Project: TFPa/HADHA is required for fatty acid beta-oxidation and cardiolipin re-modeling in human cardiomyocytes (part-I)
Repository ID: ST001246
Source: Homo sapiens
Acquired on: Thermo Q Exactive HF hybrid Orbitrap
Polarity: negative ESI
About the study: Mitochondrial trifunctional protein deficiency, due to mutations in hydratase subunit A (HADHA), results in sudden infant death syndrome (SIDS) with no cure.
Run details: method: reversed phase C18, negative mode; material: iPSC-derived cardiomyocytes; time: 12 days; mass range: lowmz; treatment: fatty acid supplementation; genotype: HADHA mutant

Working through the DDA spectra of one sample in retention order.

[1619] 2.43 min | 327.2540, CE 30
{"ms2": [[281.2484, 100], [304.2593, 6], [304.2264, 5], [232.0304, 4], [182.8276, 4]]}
Ion formula C19H35O4-; adduct and structure open.
Peaks: 281.2484: C18H33O2-

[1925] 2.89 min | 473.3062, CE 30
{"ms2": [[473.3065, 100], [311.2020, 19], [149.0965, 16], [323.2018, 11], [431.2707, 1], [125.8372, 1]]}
Ion formula C32H41O3-; adduct and structure open. Likely class: Benzene and substituted derivatives.
Peaks: 473.3065: precursor; 323.2018: C22H27O2-; 311.2020: C21H27O2-; 149.0965: C10H13O-

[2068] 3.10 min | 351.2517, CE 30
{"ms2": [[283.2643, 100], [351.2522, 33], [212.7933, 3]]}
Ion formula C19H36NaO4-; adduct and structure open. This ion alone may not settle the call.
Peaks: 351.2522: precursor; 283.2643: C18H35O2-

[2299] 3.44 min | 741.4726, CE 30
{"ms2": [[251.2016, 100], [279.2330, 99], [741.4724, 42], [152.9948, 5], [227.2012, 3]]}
Head-group and chain ions give phosphatidylglycerol (or its isomer BMP): PG 16:2_18:2, C40H71O10P, [M-H]-.
Peaks: 741.4724: precursor; 279.2330: C18H31O2-; 251.2016: C16H27O2-; 152.9948: C3H6O5P-

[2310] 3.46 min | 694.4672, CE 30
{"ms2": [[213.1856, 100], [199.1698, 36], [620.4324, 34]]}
[M+CH3COO]- of PC 12:0_13:0, C33H66NO8P (rule-based lipid annotation).
Peaks: 213.1856: C13H25O2-; 199.1698: C12H23O2-

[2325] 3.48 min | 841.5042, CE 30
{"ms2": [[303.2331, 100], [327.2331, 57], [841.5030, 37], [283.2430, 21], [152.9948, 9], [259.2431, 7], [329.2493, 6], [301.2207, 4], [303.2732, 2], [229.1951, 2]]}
Level 3: PG 20:4_22:6 | C48H75O10P | [M-H]-. Double-bond positions are not determined.
Peaks: 841.5030: precursor; 329.2493: C22H33O2-; 327.2331: C22H31O2-; 303.2331: C20H31O2-; 283.2430: C21H31-; 259.2431: C19H31-; 152.9948: C3H6O5P-

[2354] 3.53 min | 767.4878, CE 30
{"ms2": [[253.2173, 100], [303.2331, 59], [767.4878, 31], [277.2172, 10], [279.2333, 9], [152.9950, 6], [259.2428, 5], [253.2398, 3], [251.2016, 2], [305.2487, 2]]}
phosphatidylglycerol (or its isomer BMP); PG 16:1_20:4; C42H73O10P; [M-H]-.
Peaks: 767.4878: precursor; 303.2331: C20H31O2-; 279.2333: C18H31O2-; 277.2172: C18H29O2-; 259.2428: C19H31-; 253.2173: C16H29O2-; 152.9950: C3H6O5P-

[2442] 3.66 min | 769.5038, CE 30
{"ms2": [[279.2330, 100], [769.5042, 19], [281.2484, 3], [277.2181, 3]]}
Likely formula C42H75O10P ([M-H]-, ion C42H74O10P-). Likely class: Glycerophospholipids.
Peaks: 769.5042: precursor; 279.2330: C18H31O2-

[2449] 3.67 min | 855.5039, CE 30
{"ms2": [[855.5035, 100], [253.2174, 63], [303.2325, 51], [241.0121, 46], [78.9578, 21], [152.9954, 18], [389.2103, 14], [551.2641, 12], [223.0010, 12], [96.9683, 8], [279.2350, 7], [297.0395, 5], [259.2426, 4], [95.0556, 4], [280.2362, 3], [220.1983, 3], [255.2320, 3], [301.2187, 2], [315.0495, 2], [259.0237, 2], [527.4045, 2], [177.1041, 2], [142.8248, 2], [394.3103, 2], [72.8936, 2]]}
Fragments are those of a phosphatidylinositol. Mass fits PI 16:1_20:4, C45H77O13P, as [M-H]-. Double-bond positions are not determined.
Peaks: 855.5035: precursor; 551.2641: C25H44O11P-; 389.2103: C19H34O6P-; 303.2325: C20H31O2-; 297.0395: C16H9O6-; 259.2426: C19H31-; 253.2174: C16H29O2-; 241.0121: C6H10O8P-; 223.0010: C6H8O7P-; 152.9954: C3H6O5P-

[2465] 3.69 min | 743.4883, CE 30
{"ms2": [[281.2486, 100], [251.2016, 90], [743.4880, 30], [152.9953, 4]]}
Tentative composition C40H72O10P-.
Peaks: 743.4880: precursor; 281.2486: C18H33O2-; 251.2016: C16H27O2-; 152.9953: C3H6O5P-

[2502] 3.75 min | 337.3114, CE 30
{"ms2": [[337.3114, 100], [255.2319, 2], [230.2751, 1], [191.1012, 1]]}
Likely formula C22H42O2 ([M-H]-, ion C22H41O2-).
Peaks: 337.3114: precursor; 255.2319: C16H31O2-

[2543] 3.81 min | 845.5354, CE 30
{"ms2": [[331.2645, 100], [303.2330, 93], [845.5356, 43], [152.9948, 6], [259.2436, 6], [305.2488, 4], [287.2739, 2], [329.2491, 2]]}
Fragments are those of a phosphatidylglycerol (or its isomer BMP). Mass fits PG 20:4_22:4, C48H79O10P, as [M-H]-. Double-bond positions are not determined.
Peaks: 845.5356: precursor; 331.2645: C22H35O2-; 303.2330: C20H31O2-; 259.2436: C19H31-; 152.9948: C3H6O5P-

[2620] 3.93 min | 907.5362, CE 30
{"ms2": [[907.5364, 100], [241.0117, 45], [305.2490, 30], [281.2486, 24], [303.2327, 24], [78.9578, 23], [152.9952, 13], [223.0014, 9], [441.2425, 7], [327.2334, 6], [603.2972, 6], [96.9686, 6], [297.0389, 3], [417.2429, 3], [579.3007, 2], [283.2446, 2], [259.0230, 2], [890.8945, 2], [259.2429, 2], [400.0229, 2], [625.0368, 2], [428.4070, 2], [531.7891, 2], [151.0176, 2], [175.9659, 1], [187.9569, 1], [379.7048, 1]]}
[M-H]- of PI 20:3_20:4, C49H81O13P (rule-based lipid annotation).
Peaks: 907.5364: precursor; 441.2425: C30H33O3-; 417.2429: C28H33O3-; 327.2334: C22H31O2-; 305.2490: C20H33O2-; 303.2327: C20H31O2-; 297.0389: C9H14O9P-; 281.2486: C18H33O2-; 259.0230: C6H12O9P-; 241.0117: C6H10O8P-; 223.0014: C6H8O7P-; 152.9952: C3H6O5P-; 96.9686: H2O4P-

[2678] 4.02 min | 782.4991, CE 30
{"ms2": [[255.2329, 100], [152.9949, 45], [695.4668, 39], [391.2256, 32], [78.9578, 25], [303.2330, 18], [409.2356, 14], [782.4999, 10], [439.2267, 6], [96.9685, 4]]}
Fragments are those of a phosphatidylserine. Mass fits PS 16:0_20:4, C42H74NO10P, as [M-H]-. Chain lengths come from the fragments; sn-positions and double-bond positions are open.
Peaks: 782.4999: precursor; 695.4668: C39H68O8P-; 409.2356: C19H38O7P-; 391.2256: C19H36O6P-; 303.2330: C20H31O2-; 255.2329: C16H31O2-; 152.9949: C3H6O5P-

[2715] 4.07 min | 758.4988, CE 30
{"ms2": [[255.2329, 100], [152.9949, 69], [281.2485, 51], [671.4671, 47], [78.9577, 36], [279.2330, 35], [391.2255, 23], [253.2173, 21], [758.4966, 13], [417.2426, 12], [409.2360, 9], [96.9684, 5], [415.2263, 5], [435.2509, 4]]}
[M-H]- of PS 34:2, C40H74NO10P (rule-based lipid annotation). Only the total of carbons and double bonds is known.
Peaks: 758.4966: precursor; 671.4671: C37H68O8P-; 435.2509: C21H40O7P-; 415.2263: C21H36O6P-; 409.2360: C19H38O7P-; 391.2255: C19H36O6P-; 281.2485: C18H33O2-; 279.2330: C18H31O2-; 255.2329: C16H31O2-; 253.2173: C16H29O2-; 152.9949: C3H6O5P-

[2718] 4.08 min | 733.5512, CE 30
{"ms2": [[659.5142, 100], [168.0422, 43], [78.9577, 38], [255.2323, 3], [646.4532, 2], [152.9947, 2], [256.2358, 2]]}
Lipid SM 32:1;O2 (C37H75N2O6P, [M+CH3COO]-); chains and positions are not fixed.
Peaks: 659.5142: C36H72N2O6P-; 168.0422: C4H11NO4P-

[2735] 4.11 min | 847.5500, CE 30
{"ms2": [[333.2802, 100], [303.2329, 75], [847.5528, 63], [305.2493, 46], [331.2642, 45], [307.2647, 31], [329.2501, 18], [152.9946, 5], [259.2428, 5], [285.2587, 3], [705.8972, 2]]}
Level 3: PG 42:7 | C48H81O10P | [M-H]-. Only the total of carbons and double bonds is known.
Peaks: 847.5528: precursor; 333.2802: C22H37O2-; 331.2642: C22H35O2-; 307.2647: C20H35O2-; 305.2493: C20H33O2-; 303.2329: C20H31O2-; 259.2428: C19H31-

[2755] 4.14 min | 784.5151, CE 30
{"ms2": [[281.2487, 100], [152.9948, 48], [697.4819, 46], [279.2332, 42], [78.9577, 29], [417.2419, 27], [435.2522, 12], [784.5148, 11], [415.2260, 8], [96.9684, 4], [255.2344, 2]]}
Head-group and chain ions give phosphatidylserine: PS 18:1_18:2, C42H76NO10P, [M-H]-.
Peaks: 784.5148: precursor; 697.4819: C39H70O8P-; 435.2522: C21H40O7P-; 417.2419: C21H38O6P-; 415.2260: C21H36O6P-; 281.2487: C18H33O2-; 279.2332: C18H31O2-; 152.9948: C3H6O5P-
